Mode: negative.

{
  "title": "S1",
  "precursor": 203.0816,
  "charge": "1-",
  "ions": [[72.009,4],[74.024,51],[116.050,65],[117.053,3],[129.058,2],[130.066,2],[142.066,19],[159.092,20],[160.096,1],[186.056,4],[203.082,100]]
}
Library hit: Tryptophan; C11H12N2O2; [M-H]-; NC(Cc1c[nH]c2ccccc12)C(=O)O. (Indoles and derivatives). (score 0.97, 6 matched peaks). Retention time: 1.0 min. CE 30.
Peaks: 203.082 = C11H11N2O2- precursor; 186.056 = C11H8NO2- loss of NH3; 159.092 = C10H11N2- loss of CO2; 142.066 = C10H8N- loss of CH3NO2; 116.050 = C8H6N- (piece *c1c[nH]c2ccccc12); 74.024 = C2H4NO2- glycinate; 72.009 = C2H2NO2-

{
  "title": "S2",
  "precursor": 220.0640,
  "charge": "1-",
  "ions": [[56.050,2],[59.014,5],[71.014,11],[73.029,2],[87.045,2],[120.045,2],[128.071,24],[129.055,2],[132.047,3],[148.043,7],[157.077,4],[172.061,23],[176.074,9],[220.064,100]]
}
The ion is C8H14NO4S-. Likely class: Carboxylic acids and derivatives. Estimated probability 0.94. Retention time: 1.1 min. CE 30.
Peaks: 220.064 = C8H14NO4S- precursor; 176.074 = C7H14NO2S- loss of CO2; 172.061 = C7H10NO4- loss of CH4S; 148.043 = C5H10NO2S- loss of C3H4O2; 129.055 = C6H9O3- loss of C2H5NOS; 128.071 = C6H10NO2- loss of C2H4O2S; 120.045 = C7H6NO-; 87.045 = C4H7O2-; 73.029 = C3H5O2-; 71.014 = C3H3O2-; 59.014 = C2H3O2-; 56.050 = C3H6N-

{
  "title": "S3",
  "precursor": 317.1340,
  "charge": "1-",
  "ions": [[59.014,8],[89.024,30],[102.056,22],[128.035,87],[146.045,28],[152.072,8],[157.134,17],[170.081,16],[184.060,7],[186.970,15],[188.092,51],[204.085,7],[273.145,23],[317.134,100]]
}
The ion is C13H21N2O7-. Estimated probability 1.00. Retention time: 1.1 min. CE 30.
Peaks: 317.134 = C13H21N2O7- precursor; 273.145 = C12H21N2O5- loss of CO2; 188.092 = C8H14NO4-; 184.060 = C8H10NO4-; 170.081 = C8H12NO3-; 157.134 = C8H17N2O-; 152.072 = C8H10NO2-; 146.045 = C5H8NO4-; 128.035 = C5H6NO3-; 102.056 = C4H8NO2-; 89.024 = C3H5O3-; 59.014 = C2H3O2-

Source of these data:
Sample origin: Medicago sativa (alfalfa silage)
Instrument: Thermo Orbitrap Exploris 120
Method: negative mode
Treatment: no inoculation (water spray control)
Material: alfalfa silage
Sample: sample source: CK Silage; chromatography: Reversed phase; Phenomenex Kinetex HILIC (50 x 2.1 mm, 2.6 μm)
Project: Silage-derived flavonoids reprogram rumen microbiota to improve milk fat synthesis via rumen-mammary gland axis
